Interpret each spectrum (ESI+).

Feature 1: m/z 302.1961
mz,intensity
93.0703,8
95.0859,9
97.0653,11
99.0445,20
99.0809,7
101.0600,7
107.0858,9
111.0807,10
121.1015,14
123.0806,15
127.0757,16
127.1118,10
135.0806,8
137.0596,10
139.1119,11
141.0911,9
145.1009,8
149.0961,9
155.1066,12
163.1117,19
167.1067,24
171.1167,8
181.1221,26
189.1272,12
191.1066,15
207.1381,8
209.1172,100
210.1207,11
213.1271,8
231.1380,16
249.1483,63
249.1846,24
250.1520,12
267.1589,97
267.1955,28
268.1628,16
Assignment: C15H28NO5+; most likely C15H24O5 as [M+NH4]+. No structure assigned. (p = 0.96). tR 181 s.
Peaks:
267.1589 C15H23O4+ loss of H2O + NH3
249.1483 C15H21O3+ loss of 2 H2O + NH3
231.1380 C15H19O2+ loss of H9NO3
213.1271 C15H17O+ loss of H11NO4
209.1172 C12H17O3+ loss of C3H11NO2
207.1381 C13H19O2+ loss of C2H9NO3
191.1066 C12H15O2+ loss of C3H13NO3
189.1272 C13H17O+ loss of C2H11NO4
181.1221 C11H17O2+ loss of C4H11NO3
171.1167 C13H15+ loss of C2H13NO5
167.1067 C10H15O2+ loss of C5H13NO3
163.1117 C11H15O+ loss of C4H13NO4
155.1066 C9H15O2+ loss of C6H13NO3
149.0961 C10H13O+ loss of C5H15NO4
145.1009 C11H13+ loss of C4H15NO5
141.0911 C8H13O2+ loss of C7H15NO3
139.1119 C9H15O+ loss of C6H13NO4
137.0596 C8H9O2+ loss of C7H19NO3
135.0806 C9H11O+ loss of C6H17NO4
127.1118 C8H15O+ loss of C7H13NO4
127.0757 C7H11O2+ loss of C8H17NO3
123.0806 C8H11O+ loss of C7H17NO4
121.1015 C9H13+ loss of C6H15NO5
111.0807 C7H11O+ loss of C8H17NO4
107.0858 C8H11+ loss of C7H17NO5
101.0600 C5H9O2+
99.0809 C6H11O+
99.0445 C5H7O2+
97.0653 C6H9O+
95.0859 C7H11+
93.0703 C7H9+

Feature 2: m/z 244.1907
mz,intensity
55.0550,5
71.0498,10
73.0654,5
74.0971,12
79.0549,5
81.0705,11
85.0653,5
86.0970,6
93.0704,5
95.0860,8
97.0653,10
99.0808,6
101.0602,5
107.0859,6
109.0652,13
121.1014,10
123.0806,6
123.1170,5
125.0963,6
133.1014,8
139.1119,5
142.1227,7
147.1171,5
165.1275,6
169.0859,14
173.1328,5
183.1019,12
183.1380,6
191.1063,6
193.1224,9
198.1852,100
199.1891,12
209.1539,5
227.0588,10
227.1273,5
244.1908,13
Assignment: The ion is C13H26NO3+. (p = 0.99). tR 182 s.
Peaks:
244.1908 C13H26NO3+ (precursor)
209.1539 C13H21O2+ loss of H2O + NH3
198.1852 C12H24NO+ loss of CH2O2
183.1380 C11H19O2+ loss of C2H7NO
173.1328 C13H17+ loss of H9NO3
165.1275 C11H17O+ loss of C2H9NO2
147.1171 C11H15+ loss of C2H11NO3
142.1227 C8H16NO+ loss of C5H10O2
139.1119 C9H15O+ loss of C4H11NO2
133.1014 C10H13+ loss of C3H13NO3
125.0963 C8H13O+ loss of C5H13NO2
123.1170 C9H15+ loss of C4H11NO3
123.0806 C8H11O+ loss of C5H15NO2
121.1014 C9H13+ loss of C4H13NO3
109.0652 C7H9O+ loss of C6H17NO2
107.0859 C8H11+ loss of C5H15NO3
101.0602 C5H9O2+ loss of C8H17NO
99.0808 C6H11O+ loss of C7H15NO2
97.0653 C6H9O+ loss of C7H17NO2
95.0860 C7H11+ loss of C6H15NO3
93.0704 C7H9+ loss of C6H17NO3
86.0970 C5H12N+ loss of C8H14O3
85.0653 C5H9O+ loss of C8H17NO2
81.0705 C6H9+ loss of C7H17NO3
79.0549 C6H7+ loss of C7H19NO3
74.0971 C4H12N+ loss of C9H14O3
73.0654 C4H9O+ loss of C9H17NO2
71.0498 C4H7O+ loss of C9H19NO2
55.0550 C4H7+ loss of C9H19NO3

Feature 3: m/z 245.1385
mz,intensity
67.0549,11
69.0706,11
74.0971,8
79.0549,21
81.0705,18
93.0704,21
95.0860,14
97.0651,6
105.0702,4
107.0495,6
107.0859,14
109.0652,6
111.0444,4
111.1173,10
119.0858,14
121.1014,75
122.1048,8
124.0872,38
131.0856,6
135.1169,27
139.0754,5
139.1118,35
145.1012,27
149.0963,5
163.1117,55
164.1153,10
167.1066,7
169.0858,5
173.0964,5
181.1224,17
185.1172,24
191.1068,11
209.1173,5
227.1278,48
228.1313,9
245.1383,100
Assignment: C12H21O5+; most likely C12H20O5 as [M+H]+. No structure assigned. (p = 0.93). tR 186 s.
Peaks:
245.1383 C12H21O5+ (precursor)
227.1278 C12H19O4+ loss of H2O
209.1173 C12H17O3+ loss of 2 H2O
191.1068 C12H15O2+ loss of 3 H2O
185.1172 C10H17O3+ loss of C2H4O2
181.1224 C11H17O2+ loss of CH2O2 + H2O
173.0964 C12H13O+ loss of H8O4
169.0858 C9H13O3+ loss of C3H8O2
167.1066 C10H15O2+ loss of C2H6O3
163.1117 C11H15O+ loss of CH6O4
149.0963 C10H13O+ loss of C2H8O4
145.1012 C11H13+ loss of CH8O5
139.1118 C9H15O+ loss of C3H6O4
139.0754 C8H11O2+ loss of C4H10O3
135.1169 C10H15+ loss of C2H6O5
131.0856 C10H11+ loss of C2H10O5
121.1014 C9H13+ loss of C3H8O5
119.0858 C9H11+ loss of C3H10O5
111.1173 C8H15+ loss of C4H6O5
111.0444 C6H7O2+ loss of C6H14O3
109.0652 C7H9O+ loss of C5H12O4
107.0859 C8H11+ loss of C4H10O5
107.0495 C7H7O+ loss of C5H14O4
105.0702 C8H9+ loss of C4H12O5
97.0651 C6H9O+ loss of C6H12O4
95.0860 C7H11+ loss of C5H10O5
93.0704 C7H9+ loss of C5H12O5
81.0705 C6H9+ loss of C6H12O5
79.0549 C6H7+ loss of C6H14O5
69.0706 C5H9+ loss of C7H12O5
67.0549 C5H7+ loss of C7H14O5
Structure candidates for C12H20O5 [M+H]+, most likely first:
Pandangolide 1a, CC1CCCCCC(O)C(=O)C(O)CC(=O)O1 9%
6-[5-(carboxymethyl)oxolan-2-yl]hexanoic acid, O=C(O)CCCCCC1CCC(CC(=O)O)O1 5%
O=C(O)CCCCCCCC1OC(=O)CC1O 3%
not listed 83%

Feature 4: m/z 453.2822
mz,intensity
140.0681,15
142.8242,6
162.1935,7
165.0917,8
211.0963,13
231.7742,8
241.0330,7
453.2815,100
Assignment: Unassigned. tR 188 s.

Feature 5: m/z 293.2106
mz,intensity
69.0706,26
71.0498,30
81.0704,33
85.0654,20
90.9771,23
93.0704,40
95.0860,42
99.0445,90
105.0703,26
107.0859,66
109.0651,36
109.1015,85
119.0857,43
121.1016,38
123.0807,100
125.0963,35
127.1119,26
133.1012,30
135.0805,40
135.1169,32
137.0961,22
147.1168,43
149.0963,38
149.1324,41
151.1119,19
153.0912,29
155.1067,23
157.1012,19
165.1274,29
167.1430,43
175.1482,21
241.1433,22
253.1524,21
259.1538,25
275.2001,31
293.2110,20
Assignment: The ion is C18H29O3+. (p = 1.00). tR 194 s.
Peaks:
293.2110 C18H29O3+ (precursor)
175.1482 C13H19+ loss of C5H10O3
167.1430 C11H19O+ loss of C7H10O2
165.1274 C11H17O+ loss of C7H12O2
157.1012 C12H13+ loss of C6H16O3
155.1067 C9H15O2+ loss of C9H14O
153.0912 C9H13O2+ loss of C9H16O
151.1119 C10H15O+ loss of C8H14O2
149.1324 C11H17+ loss of C7H12O3
149.0963 C10H13O+ loss of C8H16O2
147.1168 C11H15+ loss of C7H14O3
137.0961 C9H13O+ loss of C9H16O2
135.1169 C10H15+ loss of C8H14O3
135.0805 C9H11O+ loss of C9H18O2
133.1012 C10H13+ loss of C8H16O3
127.1119 C8H15O+ loss of C10H14O2
125.0963 C8H13O+ loss of C10H16O2
123.0807 C8H11O+ loss of C10H18O2
121.1016 C9H13+ loss of C9H16O3
119.0857 C9H11+ loss of C9H18O3
109.1015 C8H13+ loss of C10H16O3
109.0651 C7H9O+ loss of C11H20O2
107.0859 C8H11+ loss of C10H18O3
105.0703 C8H9+ loss of C10H20O3
99.0445 C5H7O2+ loss of C13H22O
95.0860 C7H11+ loss of C11H18O3
93.0704 C7H9+
85.0654 C5H9O+
81.0704 C6H9+
71.0498 C4H7O+
69.0706 C5H9+

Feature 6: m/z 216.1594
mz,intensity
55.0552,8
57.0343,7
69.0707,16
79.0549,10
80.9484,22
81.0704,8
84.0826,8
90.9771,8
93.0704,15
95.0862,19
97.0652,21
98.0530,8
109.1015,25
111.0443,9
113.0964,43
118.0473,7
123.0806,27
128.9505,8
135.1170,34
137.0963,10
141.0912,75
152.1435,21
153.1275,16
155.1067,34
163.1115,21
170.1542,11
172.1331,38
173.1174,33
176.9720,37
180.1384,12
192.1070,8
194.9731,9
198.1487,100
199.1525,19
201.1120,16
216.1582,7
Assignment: The ion is C11H22NO3+. (p = 0.97). tR 196 s.
Peaks:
216.1582 C11H22NO3+ (precursor)
198.1487 C11H20NO2+ loss of H2O
180.1384 C11H18NO+ loss of 2 H2O
173.1174 C9H17O3+ loss of C2H5N
172.1331 C9H18NO2+ loss of C2H4O
170.1542 C10H20NO+ loss of CH2O2
163.1115 C11H15O+ loss of 2 H2O + NH3
155.1067 C9H15O2+ loss of C2H7NO
153.1275 C10H17O+ loss of CH5NO2
152.1435 C10H18N+ loss of CH2O2 + H2O
141.0912 C8H13O2+ loss of C3H9NO
137.0963 C9H13O+ loss of C2H9NO2
135.1170 C10H15+ loss of CH7NO3
123.0806 C8H11O+ loss of C3H11NO2
113.0964 C7H13O+ loss of C4H9NO2
111.0443 C6H7O2+ loss of C5H15NO
109.1015 C8H13+ loss of C3H9NO3
97.0652 C6H9O+ loss of C5H13NO2
95.0862 C7H11+ loss of C4H11NO3
93.0704 C7H9+ loss of C4H13NO3
81.0704 C6H9+ loss of C5H13NO3
79.0549 C6H7+ loss of C5H15NO3
69.0707 C5H9+ loss of C6H13NO3
57.0343 C3H5O+ loss of C8H17NO2
55.0552 C4H7+ loss of C7H15NO3

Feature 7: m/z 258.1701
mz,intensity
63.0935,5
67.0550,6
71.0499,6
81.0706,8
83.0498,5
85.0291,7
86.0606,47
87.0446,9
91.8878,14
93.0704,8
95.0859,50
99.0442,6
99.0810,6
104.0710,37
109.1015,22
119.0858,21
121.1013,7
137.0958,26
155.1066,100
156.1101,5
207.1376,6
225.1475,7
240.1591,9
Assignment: C13H24NO4+; most likely C13H23NO4 as [M+H]+. No structure assigned. (p = 0.87). tR 202 s.
Peaks:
240.1591 C13H22NO3+ loss of H2O
155.1066 C9H15O2+ loss of C4H9NO2
137.0958 C9H13O+ loss of C4H11NO3
121.1013 C9H13+ loss of C4H11NO4
119.0858 C9H11+ loss of C4H13NO4
109.1015 C8H13+ loss of C5H11NO4
104.0710 C4H10NO2+ loss of C9H14O2
99.0810 C6H11O+ loss of C7H13NO3
99.0442 C5H7O2+ loss of C8H17NO2
95.0859 C7H11+ loss of C6H13NO4
93.0704 C7H9+ loss of C6H15NO4
87.0446 C4H7O2+ loss of C9H17NO2
86.0606 C4H8NO+ loss of C9H16O3
85.0291 C4H5O2+ loss of C9H19NO2
83.0498 C5H7O+ loss of C8H17NO3
81.0706 C6H9+ loss of C7H15NO4
71.0499 C4H7O+ loss of C9H17NO3
67.0550 C5H7+ loss of C8H17NO4

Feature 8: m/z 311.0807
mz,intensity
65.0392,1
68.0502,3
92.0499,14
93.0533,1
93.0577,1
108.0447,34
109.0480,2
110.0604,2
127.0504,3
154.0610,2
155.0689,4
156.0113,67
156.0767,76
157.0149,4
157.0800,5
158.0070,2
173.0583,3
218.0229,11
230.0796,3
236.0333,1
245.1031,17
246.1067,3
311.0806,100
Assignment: Putatively Sulfadimethoxine (C12H14N4O4S, [M+H]+): COc1cc(NS(=O)(=O)c2ccc(N)cc2)nc(OC)n1 Could also be Sulfadoxine (COc1ncnc(NS(=O)(=O)c2ccc(N)cc2)c1OC). Compound class: Benzenoids > Benzene and substituted derivatives. tR 204 s.
Peaks:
311.0806 C12H15N4O4S+ (precursor)
245.1031 C12H13N4O2+ loss of H2O2S
218.0229 C6H8N3O4S+ loss of C6H7N
156.0767 C6H10N3O2+ loss of C6H5NO2S
156.0113 C6H6NO2S+ loss of C6H9N3O2
154.0610 C6H8N3O2+ loss of C6H7NO2S
127.0504 C5H7N2O2+ loss of C7H8N2O2S
110.0604 C6H8NO+
108.0447 C6H6NO+
92.0499 C6H6N+
65.0392 C5H5+

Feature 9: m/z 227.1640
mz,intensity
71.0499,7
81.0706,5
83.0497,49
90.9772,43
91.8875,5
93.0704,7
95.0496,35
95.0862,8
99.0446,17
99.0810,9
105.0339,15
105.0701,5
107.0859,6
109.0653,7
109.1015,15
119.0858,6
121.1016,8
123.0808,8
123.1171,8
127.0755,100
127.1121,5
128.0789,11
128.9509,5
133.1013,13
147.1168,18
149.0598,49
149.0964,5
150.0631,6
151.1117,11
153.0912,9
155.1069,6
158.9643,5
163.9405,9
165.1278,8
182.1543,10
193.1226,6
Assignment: C13H23O3+; most likely C13H22O3 as [M+H]+. No structure assigned. (p = 0.98). tR 204 s.
Peaks:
193.1226 C12H17O2+ loss of CH6O
165.1278 C11H17O+ loss of C2H6O2
155.1069 C9H15O2+ loss of C4H8O
153.0912 C9H13O2+ loss of C4H10O
151.1117 C10H15O+ loss of C3H8O2
149.0964 C10H13O+ loss of C3H10O2
147.1168 C11H15+ loss of C2H8O3
133.1013 C10H13+ loss of C3H10O3
127.1121 C8H15O+ loss of C5H8O2
127.0755 C7H11O2+ loss of C6H12O
123.1171 C9H15+ loss of C4H8O3
123.0808 C8H11O+ loss of C5H12O2
121.1016 C9H13+ loss of C4H10O3
119.0858 C9H11+ loss of C4H12O3
109.1015 C8H13+ loss of C5H10O3
109.0653 C7H9O+ loss of C6H14O2
107.0859 C8H11+ loss of C5H12O3
105.0701 C8H9+ loss of C5H14O3
105.0339 C7H5O+ loss of C6H18O2
99.0810 C6H11O+ loss of C7H12O2
99.0446 C5H7O2+ loss of C8H16O
95.0862 C7H11+ loss of C6H12O3
95.0496 C6H7O+ loss of C7H16O2
93.0704 C7H9+ loss of C6H14O3
83.0497 C5H7O+ loss of C8H16O2
81.0706 C6H9+ loss of C7H14O3
71.0499 C4H7O+ loss of C9H16O2

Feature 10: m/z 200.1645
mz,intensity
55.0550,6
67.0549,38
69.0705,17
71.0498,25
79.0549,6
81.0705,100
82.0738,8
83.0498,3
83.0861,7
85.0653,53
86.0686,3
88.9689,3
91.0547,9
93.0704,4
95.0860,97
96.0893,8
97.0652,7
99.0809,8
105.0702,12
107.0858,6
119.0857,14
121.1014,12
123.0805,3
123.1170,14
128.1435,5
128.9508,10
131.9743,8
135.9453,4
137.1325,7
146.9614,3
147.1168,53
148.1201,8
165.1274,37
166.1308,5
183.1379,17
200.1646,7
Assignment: The ion is C11H22NO2+. (p = 0.96). tR 207 s.
Peaks:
200.1646 C11H22NO2+ (precursor)
183.1379 C11H19O2+ loss of NH3
165.1274 C11H17O+ loss of H2O + NH3
147.1168 C11H15+ loss of 2 H2O + NH3
137.1325 C10H17+ loss of CH5NO2
123.1170 C9H15+ loss of C2H7NO2
121.1014 C9H13+ loss of C2H9NO2
119.0857 C9H11+ loss of C2H11NO2
107.0858 C8H11+ loss of C3H11NO2
105.0702 C8H9+ loss of C3H13NO2
99.0809 C6H11O+ loss of C5H11NO
97.0652 C6H9O+ loss of C5H13NO
95.0860 C7H11+ loss of C4H11NO2
93.0704 C7H9+ loss of C4H13NO2
91.0547 C7H7+ loss of C4H15NO2
85.0653 C5H9O+ loss of C6H13NO
83.0861 C6H11+ loss of C5H11NO2
81.0705 C6H9+ loss of C5H13NO2
79.0549 C6H7+ loss of C5H15NO2
71.0498 C4H7O+ loss of C7H15NO
69.0705 C5H9+ loss of C6H13NO2
67.0549 C5H7+ loss of C6H15NO2
55.0550 C4H7+ loss of C7H15NO2

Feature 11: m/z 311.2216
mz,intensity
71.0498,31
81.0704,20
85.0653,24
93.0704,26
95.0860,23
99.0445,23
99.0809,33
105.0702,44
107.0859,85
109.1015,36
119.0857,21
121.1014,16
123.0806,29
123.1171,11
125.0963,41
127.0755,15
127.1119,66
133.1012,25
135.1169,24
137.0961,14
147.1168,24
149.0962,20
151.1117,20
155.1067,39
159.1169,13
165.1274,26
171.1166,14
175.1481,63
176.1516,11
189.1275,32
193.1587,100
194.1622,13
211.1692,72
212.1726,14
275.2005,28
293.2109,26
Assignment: The ion is C18H31O4+. (p = 1.00). tR 210 s.
Peaks:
293.2109 C18H29O3+ loss of H2O
275.2005 C18H27O2+ loss of 2 H2O
211.1692 C13H23O2+ loss of C5H8O2
193.1587 C13H21O+ loss of C5H10O3
175.1481 C13H19+ loss of C5H12O4
171.1166 C13H15+ loss of C5H16O4
165.1274 C11H17O+ loss of C7H14O3
159.1169 C12H15+ loss of C6H16O4
155.1067 C9H15O2+ loss of C9H16O2
151.1117 C10H15O+ loss of C8H16O3
149.0962 C10H13O+ loss of C8H18O3
147.1168 C11H15+ loss of C7H16O4
137.0961 C9H13O+ loss of C9H18O3
135.1169 C10H15+ loss of C8H16O4
133.1012 C10H13+ loss of C8H18O4
127.1119 C8H15O+ loss of C10H16O3
127.0755 C7H11O2+ loss of C11H20O2
125.0963 C8H13O+ loss of C10H18O3
123.1171 C9H15+ loss of C9H16O4
123.0806 C8H11O+ loss of C10H20O3
121.1014 C9H13+ loss of C9H18O4
119.0857 C9H11+ loss of C9H20O4
109.1015 C8H13+
107.0859 C8H11+
105.0702 C8H9+
99.0809 C6H11O+
99.0445 C5H7O2+
95.0860 C7H11+
93.0704 C7H9+
85.0653 C5H9O+
81.0704 C6H9+
71.0498 C4H7O+

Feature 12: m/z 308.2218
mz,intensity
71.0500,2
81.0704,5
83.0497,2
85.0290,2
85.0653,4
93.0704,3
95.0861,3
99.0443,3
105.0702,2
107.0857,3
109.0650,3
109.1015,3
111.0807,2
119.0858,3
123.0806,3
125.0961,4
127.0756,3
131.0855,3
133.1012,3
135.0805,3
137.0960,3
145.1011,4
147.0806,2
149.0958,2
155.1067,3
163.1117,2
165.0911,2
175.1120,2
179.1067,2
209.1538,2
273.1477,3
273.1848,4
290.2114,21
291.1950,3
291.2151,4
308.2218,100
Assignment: The ion is C18H30NO3+. (p = 0.99). tR 210 s.
Peaks:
308.2218 C18H30NO3+ (precursor)
290.2114 C18H28NO2+ loss of H2O
273.1848 C18H25O2+ loss of H2O + NH3
209.1538 C13H21O2+ loss of C5H9NO
179.1067 C11H15O2+ loss of C7H15NO
175.1120 C12H15O+ loss of C6H15NO2
165.0911 C10H13O2+ loss of C8H17NO
163.1117 C11H15O+ loss of C7H15NO2
155.1067 C9H15O2+ loss of C9H15NO
149.0958 C10H13O+ loss of C8H17NO2
147.0806 C10H11O+ loss of C8H19NO2
145.1011 C11H13+ loss of C7H17NO3
137.0960 C9H13O+ loss of C9H17NO2
135.0805 C9H11O+ loss of C9H19NO2
133.1012 C10H13+ loss of C8H17NO3
131.0855 C10H11+ loss of C8H19NO3
127.0756 C7H11O2+ loss of C11H19NO
125.0961 C8H13O+ loss of C10H17NO2
123.0806 C8H11O+ loss of C10H19NO2
119.0858 C9H11+ loss of C9H19NO3
111.0807 C7H11O+ loss of C11H19NO2
109.1015 C8H13+ loss of C10H17NO3
109.0650 C7H9O+ loss of C11H21NO2
107.0857 C8H11+
105.0702 C8H9+
99.0443 C5H7O2+
95.0861 C7H11+
93.0704 C7H9+
85.0653 C5H9O+
85.0290 C4H5O2+
83.0497 C5H7O+
81.0704 C6H9+
71.0500 C4H7O+

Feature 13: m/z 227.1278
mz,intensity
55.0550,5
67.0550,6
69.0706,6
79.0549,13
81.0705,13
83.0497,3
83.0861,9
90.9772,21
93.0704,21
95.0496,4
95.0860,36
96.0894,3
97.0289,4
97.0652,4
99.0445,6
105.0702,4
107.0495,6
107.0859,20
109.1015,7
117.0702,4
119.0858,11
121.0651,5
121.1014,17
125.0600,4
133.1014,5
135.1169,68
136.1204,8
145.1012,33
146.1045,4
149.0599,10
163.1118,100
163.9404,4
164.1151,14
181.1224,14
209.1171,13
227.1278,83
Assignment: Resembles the [M+H]+ spectrum of Dodecanedioic acid (O=C(O)CCCCCCCCCCC(=O)O, m/z 231.1591); the precursor differs by -H4. Likely C12H18O4, observed as [M+H]+. Treat the relationship as a lead only. tR 212 s.
Peaks:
227.1278 C12H19O4+ (precursor)
209.1171 C12H17O3+ loss of H2O
181.1224 C11H17O2+ loss of CH2O2
163.1118 C11H15O+ loss of CH2O2 + H2O
145.1012 C11H13+ loss of CH6O4
135.1169 C10H15+ loss of C2H4O4
133.1014 C10H13+ loss of C2H6O4
125.0600 C7H9O2+ loss of C5H10O2
121.1014 C9H13+ loss of C3H6O4
121.0651 C8H9O+ loss of C4H10O3
119.0858 C9H11+ loss of C3H8O4
117.0702 C9H9+ loss of C3H10O4
109.1015 C8H13+ loss of C4H6O4
107.0859 C8H11+ loss of C4H8O4
107.0495 C7H7O+ loss of C5H12O3
105.0702 C8H9+ loss of C4H10O4
97.0652 C6H9O+ loss of C6H10O3
97.0289 C5H5O2+ loss of C7H14O2
95.0860 C7H11+ loss of C5H8O4
95.0496 C6H7O+ loss of C6H12O3
93.0704 C7H9+ loss of C5H10O4
83.0861 C6H11+ loss of C6H8O4
83.0497 C5H7O+ loss of C7H12O3
81.0705 C6H9+ loss of C6H10O4
79.0549 C6H7+ loss of C6H12O4
69.0706 C5H9+ loss of C7H10O4
67.0550 C5H7+ loss of C7H12O4
55.0550 C4H7+ loss of C8H12O4

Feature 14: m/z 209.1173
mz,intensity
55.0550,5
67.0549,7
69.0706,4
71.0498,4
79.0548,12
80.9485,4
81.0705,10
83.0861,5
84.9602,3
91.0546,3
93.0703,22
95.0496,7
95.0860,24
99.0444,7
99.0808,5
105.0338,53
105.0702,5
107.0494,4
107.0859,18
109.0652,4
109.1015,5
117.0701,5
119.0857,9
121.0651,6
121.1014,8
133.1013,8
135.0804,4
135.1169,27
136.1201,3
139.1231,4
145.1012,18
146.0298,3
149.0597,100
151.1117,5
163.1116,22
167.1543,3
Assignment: The ion is C12H17O3+. (p = 1.00). tR 213 s.
Peaks:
163.1116 C11H15O+ loss of CH2O2
151.1117 C10H15O+ loss of C2H2O2
149.0597 C9H9O2+ loss of C3H8O
145.1012 C11H13+ loss of CH2O2 + H2O
135.1169 C10H15+ loss of C2H2O3
133.1013 C10H13+ loss of C2H4O3
121.1014 C9H13+ loss of C3H4O3
121.0651 C8H9O+ loss of C4H8O2
119.0857 C9H11+ loss of C3H6O3
117.0701 C9H9+ loss of C3H8O3
109.1015 C8H13+ loss of C4H4O3
109.0652 C7H9O+ loss of C5H8O2
107.0859 C8H11+ loss of C4H6O3
105.0702 C8H9+ loss of C4H8O3
105.0338 C7H5O+ loss of C5H12O2
99.0808 C6H11O+ loss of C6H6O2
99.0444 C5H7O2+ loss of C7H10O
95.0860 C7H11+ loss of C5H6O3
95.0496 C6H7O+ loss of C6H10O2
93.0703 C7H9+ loss of C5H8O3
83.0861 C6H11+ loss of C6H6O3
81.0705 C6H9+ loss of C6H8O3
79.0548 C6H7+ loss of C6H10O3
71.0498 C4H7O+ loss of C8H10O2
67.0549 C5H7+ loss of C7H10O3
55.0550 C4H7+ loss of C8H10O3

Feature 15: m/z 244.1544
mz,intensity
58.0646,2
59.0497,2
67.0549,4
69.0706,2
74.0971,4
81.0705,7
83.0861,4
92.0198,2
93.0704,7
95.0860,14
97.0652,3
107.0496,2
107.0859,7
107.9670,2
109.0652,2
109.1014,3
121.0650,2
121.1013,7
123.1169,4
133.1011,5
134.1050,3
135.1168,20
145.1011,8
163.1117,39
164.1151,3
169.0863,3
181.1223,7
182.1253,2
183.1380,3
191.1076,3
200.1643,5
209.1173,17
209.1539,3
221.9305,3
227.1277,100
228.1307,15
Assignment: The ion is C12H22NO4+. (p = 1.00). tR 213 s.
Peaks:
227.1277 C12H19O4+ loss of NH3
209.1173 C12H17O3+ loss of H2O + NH3
200.1643 C11H22NO2+ loss of CO2
181.1223 C11H17O2+ loss of CH5NO2
163.1117 C11H15O+ loss of CH7NO3
145.1011 C11H13+ loss of CH9NO4
135.1168 C10H15+ loss of C2H7NO4
133.1011 C10H13+ loss of C2H9NO4
121.1013 C9H13+ loss of C3H9NO4
107.0859 C8H11+ loss of C4H11NO4
95.0860 C7H11+ loss of C5H11NO4
93.0704 C7H9+ loss of C5H13NO4
81.0705 C6H9+ loss of C6H13NO4
67.0549 C5H7+ loss of C7H15NO4

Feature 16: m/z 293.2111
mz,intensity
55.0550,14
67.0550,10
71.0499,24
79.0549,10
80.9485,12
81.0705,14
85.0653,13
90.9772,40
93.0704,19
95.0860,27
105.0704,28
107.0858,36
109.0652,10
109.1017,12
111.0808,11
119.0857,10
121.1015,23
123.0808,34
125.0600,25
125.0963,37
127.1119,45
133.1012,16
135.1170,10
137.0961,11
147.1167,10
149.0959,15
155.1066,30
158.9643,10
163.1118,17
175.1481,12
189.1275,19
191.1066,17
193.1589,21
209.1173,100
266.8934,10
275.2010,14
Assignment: The ion is C18H29O3+. (p = 0.99). tR 215 s.
Peaks:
275.2010 C18H27O2+ loss of H2O
209.1173 C12H17O3+ loss of C6H12
193.1589 C13H21O+ loss of C5H8O2
191.1066 C12H15O2+ loss of C6H14O
189.1275 C13H17O+ loss of C5H12O2
175.1481 C13H19+ loss of C5H10O3
163.1118 C11H15O+ loss of C7H14O2
155.1066 C9H15O2+ loss of C9H14O
149.0959 C10H13O+ loss of C8H16O2
147.1167 C11H15+ loss of C7H14O3
137.0961 C9H13O+ loss of C9H16O2
135.1170 C10H15+ loss of C8H14O3
133.1012 C10H13+ loss of C8H16O3
127.1119 C8H15O+ loss of C10H14O2
125.0963 C8H13O+ loss of C10H16O2
125.0600 C7H9O2+ loss of C11H20O
123.0808 C8H11O+ loss of C10H18O2
121.1015 C9H13+ loss of C9H16O3
119.0857 C9H11+ loss of C9H18O3
111.0808 C7H11O+ loss of C11H18O2
109.1017 C8H13+ loss of C10H16O3
109.0652 C7H9O+ loss of C11H20O2
107.0858 C8H11+ loss of C10H18O3
105.0704 C8H9+ loss of C10H20O3
95.0860 C7H11+ loss of C11H18O3
93.0704 C7H9+
85.0653 C5H9O+
81.0705 C6H9+
79.0549 C6H7+
71.0499 C4H7O+
67.0550 C5H7+
55.0550 C4H7+

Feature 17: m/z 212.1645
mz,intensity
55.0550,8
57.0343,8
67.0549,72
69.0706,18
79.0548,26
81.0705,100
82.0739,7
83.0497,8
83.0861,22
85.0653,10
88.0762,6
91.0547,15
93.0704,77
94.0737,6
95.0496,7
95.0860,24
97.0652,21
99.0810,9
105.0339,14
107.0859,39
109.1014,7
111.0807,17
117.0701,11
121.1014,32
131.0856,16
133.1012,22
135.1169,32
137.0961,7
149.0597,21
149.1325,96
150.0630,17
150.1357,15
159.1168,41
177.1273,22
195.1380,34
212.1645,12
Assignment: The ion is C12H22NO2+. (p = 1.00). tR 217 s.
Peaks:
212.1645 C12H22NO2+ (precursor)
195.1380 C12H19O2+ loss of NH3
177.1273 C12H17O+ loss of H2O + NH3
159.1168 C12H15+ loss of 2 H2O + NH3
149.1325 C11H17+ loss of CH5NO2
137.0961 C9H13O+ loss of C3H9NO
135.1169 C10H15+ loss of C2H7NO2
133.1012 C10H13+ loss of C2H9NO2
131.0856 C10H11+ loss of C2H11NO2
121.1014 C9H13+ loss of C3H9NO2
117.0701 C9H9+ loss of C3H13NO2
111.0807 C7H11O+ loss of C5H11NO
109.1014 C8H13+ loss of C4H9NO2
107.0859 C8H11+ loss of C4H11NO2
105.0339 C7H5O+ loss of C5H17NO
99.0810 C6H11O+ loss of C6H11NO
97.0652 C6H9O+ loss of C6H13NO
95.0860 C7H11+ loss of C5H11NO2
95.0496 C6H7O+ loss of C6H15NO
93.0704 C7H9+ loss of C5H13NO2
91.0547 C7H7+ loss of C5H15NO2
88.0762 C4H10NO+ loss of C8H12O
85.0653 C5H9O+ loss of C7H13NO
83.0861 C6H11+ loss of C6H11NO2
83.0497 C5H7O+ loss of C7H15NO
81.0705 C6H9+ loss of C6H13NO2
79.0548 C6H7+ loss of C6H15NO2
69.0706 C5H9+ loss of C7H13NO2
67.0549 C5H7+ loss of C7H15NO2
57.0343 C3H5O+ loss of C9H17NO
55.0550 C4H7+ loss of C8H15NO2

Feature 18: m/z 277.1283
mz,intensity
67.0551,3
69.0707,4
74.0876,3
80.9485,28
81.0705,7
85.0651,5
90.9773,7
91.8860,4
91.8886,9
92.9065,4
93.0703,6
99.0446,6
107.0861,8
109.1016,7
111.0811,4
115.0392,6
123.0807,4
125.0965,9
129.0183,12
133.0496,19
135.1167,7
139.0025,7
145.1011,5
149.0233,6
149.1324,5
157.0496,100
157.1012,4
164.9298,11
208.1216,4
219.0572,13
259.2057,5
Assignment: C12H20O7, seen as [M+H]+; assigned to Triethyl citrate, CCOC(=O)CC(O)(CC(=O)OCC)C(=O)OCC. Likely class: Carboxylic acids and derivatives. (p = 0.91). tR 220 s.
Peaks:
157.0496 C7H9O4+ loss of C5H12O3
149.0233 C8H5O3+ loss of C4H16O4
145.1011 C11H13+ loss of CH8O7
135.1167 C10H15+ loss of C2H6O7
133.0496 C5H9O4+ loss of C7H12O3
129.0183 C5H5O4+ loss of C7H16O3
125.0965 C8H13O+ loss of C4H8O6
123.0807 C8H11O+ loss of C4H10O6
115.0392 C5H7O3+ loss of C7H14O4
111.0811 C7H11O+ loss of C5H10O6
109.1016 C8H13+ loss of C4H8O7
107.0861 C8H11+ loss of C4H10O7
99.0446 C5H7O2+ loss of C7H14O5
93.0703 C7H9+ loss of C5H12O7
85.0651 C5H9O+ loss of C7H12O6
81.0705 C6H9+ loss of C6H12O7
69.0707 C5H9+
Structure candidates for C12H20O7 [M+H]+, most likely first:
Triethyl citrate, CCOC(=O)CC(O)(CC(=O)OCC)C(=O)OCC 91%
not listed 9%

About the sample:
Source: Homo sapiens
MS platform: Q Exactive
Study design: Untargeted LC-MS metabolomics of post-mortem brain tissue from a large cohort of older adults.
Sample: material: brain tissue
Dataset: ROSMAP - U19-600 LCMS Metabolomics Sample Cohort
Keywords: brain
